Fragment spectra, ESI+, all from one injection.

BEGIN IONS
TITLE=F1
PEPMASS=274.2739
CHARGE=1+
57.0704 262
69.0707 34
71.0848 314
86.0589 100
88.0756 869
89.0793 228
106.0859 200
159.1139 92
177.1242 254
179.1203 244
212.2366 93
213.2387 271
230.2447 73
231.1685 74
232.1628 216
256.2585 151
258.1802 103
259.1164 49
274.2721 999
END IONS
C16H36NO2+; most likely C16H35NO2 as [M+H]+. No structure assigned. Confidence 0.94. Observed at 8.4 min.
Possible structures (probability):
  0.44 Lauryldiethanolamine, CCCCCCCCCCCCN(CCO)CCO as [M+H]+
  0.16 Palmitic acid, CCCCCCCCCCCCCCCC(=O)O as [M+NH4]+
  0.03 Methyl pentadecanoate, CCCCCCCCCCCCCCC(=O)OC as [M+NH4]+
  0.37 other
Peak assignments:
  274.2721 C16H36NO2+ precursor
  212.2366 C14H30N+ loss of C2H6O2
  106.0859 C4H12NO2+ loss of C12H24
  88.0756 C4H10NO+ loss of C12H26O
  71.0848 C5H11+
  57.0704 C4H9+

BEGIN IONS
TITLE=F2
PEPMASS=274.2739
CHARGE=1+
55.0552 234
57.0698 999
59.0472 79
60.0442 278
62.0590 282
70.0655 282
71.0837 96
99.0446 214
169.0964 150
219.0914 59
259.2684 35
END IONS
C16H36NO2+; most likely C16H35NO2 as [M+H]+. No structure assigned. Confidence 0.94. Observed at 8.3 min.
Possible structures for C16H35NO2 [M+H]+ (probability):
  0.44 Lauryldiethanolamine, CCCCCCCCCCCCN(CCO)CCO
  0.56 other
Peak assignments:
  70.0655 C4H8N+
  62.0590 C2H8NO+
  60.0442 C2H6NO+
  57.0698 C4H9+

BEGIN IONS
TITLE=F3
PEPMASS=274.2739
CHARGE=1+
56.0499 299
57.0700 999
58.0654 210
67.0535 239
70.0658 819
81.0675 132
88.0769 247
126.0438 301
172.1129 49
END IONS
Composition C16H36NO2+; not identified further. Confidence 0.98. Observed at 8.9 min.
Peak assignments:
  67.0535 C5H7+
  57.0700 C4H9+

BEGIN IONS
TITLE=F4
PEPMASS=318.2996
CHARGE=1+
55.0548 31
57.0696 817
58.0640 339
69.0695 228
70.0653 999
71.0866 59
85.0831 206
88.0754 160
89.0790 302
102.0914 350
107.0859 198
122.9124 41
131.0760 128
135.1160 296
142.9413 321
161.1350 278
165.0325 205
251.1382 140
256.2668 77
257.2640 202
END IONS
Composition C18H40NO3+; not identified further. Confidence 0.91. Observed at 8.1 min.
Peak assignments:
  135.1160 C10H15+ loss of C8H25NO3
  107.0859 C8H11+
  102.0914 C5H12NO+
  88.0754 C4H10NO+
  70.0653 C4H8N+
  69.0695 C5H9+
  57.0696 C4H9+

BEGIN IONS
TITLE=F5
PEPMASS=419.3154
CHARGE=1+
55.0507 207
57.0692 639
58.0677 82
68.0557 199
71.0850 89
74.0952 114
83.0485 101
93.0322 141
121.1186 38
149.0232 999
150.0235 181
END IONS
C26H43O4+; most likely C26H42O4 as [M+H]+. No structure assigned. Confidence 0.95. Observed at 8.9 min.
Possible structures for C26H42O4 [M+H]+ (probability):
  0.30 Diisononyl phthalate, CC(C)CCCCCCOC(=O)c1ccccc1C(=O)OCCCCCCC(C)C
  0.05 CC(C)CCCCCCCCOC(=O)c1ccccc1C(=O)OCCCCC(C)C
  0.04 Octyl decyl phthalate, CCCCCCCCCCOC(=O)c1ccccc1C(=O)OCCCCCCCC
  0.03 2-(16-methylheptadecoxycarbonyl)benzoic acid, CC(C)CCCCCCCCCCCCCCCOC(=O)c1ccccc1C(=O)O
  0.03 CC(C)CCCCCCCOC(=O)c1ccccc1C(=O)OCCCCCC(C)C
  0.55 other
Peak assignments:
  149.0232 C8H5O3+
  83.0485 C5H7O+
  71.0850 C5H11+
  57.0692 C4H9+

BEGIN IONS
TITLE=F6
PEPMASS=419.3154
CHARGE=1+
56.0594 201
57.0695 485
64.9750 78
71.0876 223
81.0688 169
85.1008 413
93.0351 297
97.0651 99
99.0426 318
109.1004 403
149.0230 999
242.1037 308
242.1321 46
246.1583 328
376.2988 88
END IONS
C26H43O4+; most likely C26H42O4 as [M+H]+. No structure assigned. Confidence 0.90. Observed at 8.6 min.
Peak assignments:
  149.0230 C8H5O3+
  109.1004 C8H13+
  97.0651 C6H9O+
  85.1008 C6H13+
  57.0695 C4H9+

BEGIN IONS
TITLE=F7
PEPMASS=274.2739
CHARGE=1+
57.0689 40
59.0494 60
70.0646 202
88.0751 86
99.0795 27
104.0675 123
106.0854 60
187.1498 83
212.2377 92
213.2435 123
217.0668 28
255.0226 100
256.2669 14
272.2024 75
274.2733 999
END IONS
C16H36NO2+; most likely C16H35NO2 as [M+H]+. No structure assigned. Confidence 0.93. Observed at 8.2 min.
Possible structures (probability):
  0.44 Lauryldiethanolamine, CCCCCCCCCCCCN(CCO)CCO as [M+H]+
  0.12 Palmitic acid, CCCCCCCCCCCCCCCC(=O)O as [M+NH4]+
  0.44 other
Peak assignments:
  274.2733 C16H36NO2+ precursor
  212.2377 C14H30N+ loss of C2H6O2
  106.0854 C4H12NO2+ loss of C12H24
  99.0795 C6H11O+ loss of C10H25NO
  88.0751 C4H10NO+ loss of C12H26O
  70.0646 C4H8N+
  59.0494 C3H7O+
  57.0689 C4H9+

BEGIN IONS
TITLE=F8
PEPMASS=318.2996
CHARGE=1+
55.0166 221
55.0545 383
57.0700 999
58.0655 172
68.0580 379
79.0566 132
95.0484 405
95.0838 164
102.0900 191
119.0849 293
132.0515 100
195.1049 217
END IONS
Composition C18H40NO3+; not identified further. Confidence 0.95. Observed at 8.4 min.
Possible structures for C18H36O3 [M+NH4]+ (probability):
  0.29 2-hydroxyoctadecanoate, CCCCCCCCCCCCCCCCC(O)C(=O)O
  0.71 other
Peak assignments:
  119.0849 C9H11+ loss of C9H29NO3
  95.0484 C6H7O+
  58.0655 C3H8N+
  57.0700 C4H9+
  55.0545 C4H7+

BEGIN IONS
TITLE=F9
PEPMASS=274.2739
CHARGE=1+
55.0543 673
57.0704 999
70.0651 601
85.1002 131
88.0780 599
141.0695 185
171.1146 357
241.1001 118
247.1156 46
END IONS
Composition C16H36NO2+; not identified further. Confidence 0.99. Observed at 8.1 min.
Possible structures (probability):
  0.21 Lauryldiethanolamine, CCCCCCCCCCCCN(CCO)CCO as [M+H]+
  0.05 2-[2-ethyldecyl(2-hydroxyethyl)amino]ethanol, CCCCCCCCC(CC)CN(CCO)CCO as [M+H]+
  0.04 Palmitic acid, CCCCCCCCCCCCCCCC(=O)O as [M+NH4]+
  0.70 other
Peak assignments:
  85.1002 C6H13+ loss of C10H23NO2
  70.0651 C4H8N+
  57.0704 C4H9+
  55.0543 C4H7+

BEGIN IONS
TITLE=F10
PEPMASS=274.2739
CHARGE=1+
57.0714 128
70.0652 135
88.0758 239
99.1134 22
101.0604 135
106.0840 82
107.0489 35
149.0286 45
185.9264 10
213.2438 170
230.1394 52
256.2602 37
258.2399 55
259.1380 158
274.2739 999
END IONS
Composition C16H36NO2+; not identified further. Confidence 0.98. Observed at 8.7 min.
Possible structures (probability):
  0.30 Palmitic acid, CCCCCCCCCCCCCCCC(=O)O as [M+NH4]+
  0.30 Lauryldiethanolamine, CCCCCCCCCCCCN(CCO)CCO as [M+H]+
  0.04 Methyl pentadecanoate, CCCCCCCCCCCCCCC(=O)OC as [M+NH4]+
  0.36 other
Peak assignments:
  274.2739 C16H36NO2+ precursor
  101.0604 C5H9O2+ loss of C11H27N
  88.0758 C4H10NO+ loss of C12H26O
  70.0652 C4H8N+

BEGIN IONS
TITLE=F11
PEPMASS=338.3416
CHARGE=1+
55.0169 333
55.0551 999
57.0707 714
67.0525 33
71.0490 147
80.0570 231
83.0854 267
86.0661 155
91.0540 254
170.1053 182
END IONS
Best ion formula, uncertain: C22H44NO+. Confidence 0.71. Observed at 8.7 min.
Peak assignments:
  91.0540 C7H7+
  83.0854 C6H11+
  71.0490 C4H7O+
  57.0707 C4H9+
  55.0551 C4H7+
  55.0169 C3H3O+

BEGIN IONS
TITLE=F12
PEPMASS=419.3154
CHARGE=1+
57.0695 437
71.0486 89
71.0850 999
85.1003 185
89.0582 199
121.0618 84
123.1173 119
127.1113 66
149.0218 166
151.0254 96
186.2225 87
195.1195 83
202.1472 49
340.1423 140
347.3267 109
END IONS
C26H43O4+; most likely C26H42O4 as [M+H]+. No structure assigned. Confidence 0.95. Observed at 8.2 min.
Possible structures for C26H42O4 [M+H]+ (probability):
  0.44 Maxacalcitol, C=C1C(=CC=C2CCCC3(C)C2CCC3C(C)OCCC(C)(C)O)CC(O)CC1O
  0.11 Diisononyl phthalate, CC(C)CCCCCCOC(=O)c1ccccc1C(=O)OCCCCCCC(C)C
  0.04 Bis(3,5,5-trimethylhexyl) phthalate, CC(CCOC(=O)c1ccccc1C(=O)OCCC(C)CC(C)(C)C)CC(C)(C)C
  0.41 other
Peak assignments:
  127.1113 C8H15O+
  123.1173 C9H15+
  85.1003 C6H13+
  71.0850 C5H11+
  71.0486 C4H7O+
  57.0695 C4H9+

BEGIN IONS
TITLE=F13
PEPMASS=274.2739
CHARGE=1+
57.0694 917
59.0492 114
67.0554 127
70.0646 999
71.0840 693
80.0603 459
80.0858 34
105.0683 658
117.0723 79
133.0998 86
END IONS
C16H36NO2+; most likely C16H35NO2 as [M+H]+. No structure assigned. Confidence 0.97. Observed at 8.7 min.
Possible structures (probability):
  0.45 Lauryldiethanolamine, CCCCCCCCCCCCN(CCO)CCO as [M+H]+
  0.18 Ethyl myristate, CCCCCCCCCCCCCC(=O)OCC as [M+NH4]+
  0.16 Octyl octanoate, CCCCCCCCOC(=O)CCCCCCC as [M+NH4]+
  0.05 Butyl laurate, CCCCCCCCCCCC(=O)OCCCC as [M+NH4]+
  0.16 other
Peak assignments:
  70.0646 C4H8N+
  59.0492 C3H7O+
  57.0694 C4H9+

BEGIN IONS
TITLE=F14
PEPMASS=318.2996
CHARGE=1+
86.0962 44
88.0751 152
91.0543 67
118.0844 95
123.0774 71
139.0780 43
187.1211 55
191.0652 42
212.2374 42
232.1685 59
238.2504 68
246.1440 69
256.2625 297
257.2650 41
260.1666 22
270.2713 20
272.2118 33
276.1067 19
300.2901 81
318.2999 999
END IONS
Composition C18H40NO3+; not identified further. Confidence 0.95. Observed at 8.7 min.
Peak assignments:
  318.2999 C18H40NO3+ precursor
  300.2901 C18H38NO2+ loss of H2O
  256.2625 C16H34NO+ loss of C2H6O2
  212.2374 C14H30N+ loss of C4H10O3
  91.0543 C7H7+
  88.0751 C4H10NO+
  86.0962 C5H12N+

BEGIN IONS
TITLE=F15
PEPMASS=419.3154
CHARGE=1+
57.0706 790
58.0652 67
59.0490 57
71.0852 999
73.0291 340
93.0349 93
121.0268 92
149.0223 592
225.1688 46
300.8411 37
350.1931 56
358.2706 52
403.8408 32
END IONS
Tentative: Diisononyl phthalate (C26H42O4, [M+H]+), CC(C)CCCCCCOC(=O)c1ccccc1C(=O)OCCCCCCC(C)C, or a close isomer. Observed at 8.7 min.
Peak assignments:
  149.0223 C8H5O3+
  71.0852 C5H11+
  57.0706 C4H9+

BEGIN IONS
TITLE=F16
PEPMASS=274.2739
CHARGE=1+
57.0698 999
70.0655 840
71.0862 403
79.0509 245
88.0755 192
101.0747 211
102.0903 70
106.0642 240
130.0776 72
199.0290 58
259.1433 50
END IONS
Composition C16H36NO2+; not identified further. Confidence 0.99. Observed at 8.3 min.
Peak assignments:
  71.0862 C5H11+
  57.0698 C4H9+

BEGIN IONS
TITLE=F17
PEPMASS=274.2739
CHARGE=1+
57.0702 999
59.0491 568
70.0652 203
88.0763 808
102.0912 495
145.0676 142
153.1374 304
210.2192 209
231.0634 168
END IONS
Composition C16H36NO2+; not identified further. Confidence 0.99. Observed at 8.2 min.
Possible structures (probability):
  0.20 Lauryldiethanolamine, CCCCCCCCCCCCN(CCO)CCO as [M+H]+
  0.05 2-[2-ethyldecyl(2-hydroxyethyl)amino]ethanol, CCCCCCCCC(CC)CN(CCO)CCO as [M+H]+
  0.04 Palmitic acid, CCCCCCCCCCCCCCCC(=O)O as [M+NH4]+
  0.71 other
Peak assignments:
  102.0912 C5H12NO+ loss of C11H24O
  88.0763 C4H10NO+ loss of C12H26O
  70.0652 C4H8N+
  59.0491 C3H7O+
  57.0702 C4H9+

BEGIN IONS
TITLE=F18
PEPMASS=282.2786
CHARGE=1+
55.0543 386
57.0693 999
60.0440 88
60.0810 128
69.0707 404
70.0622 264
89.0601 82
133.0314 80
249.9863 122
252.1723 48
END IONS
Composition C18H36NO+; not identified further. Confidence 0.99. Observed at 8.2 min.
Peak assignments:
  69.0707 C5H9+
  60.0810 C3H10N+
  60.0440 C2H6NO+
  57.0693 C4H9+
  55.0543 C4H7+

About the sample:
Organism: Tunicata
Acquired on: 6545 Q-TOF LC/MS
Preparation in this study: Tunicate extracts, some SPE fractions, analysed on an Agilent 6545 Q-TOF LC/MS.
Method: Agilent 6545 Q-TOF LC/MS
Material: tunicate
Dataset: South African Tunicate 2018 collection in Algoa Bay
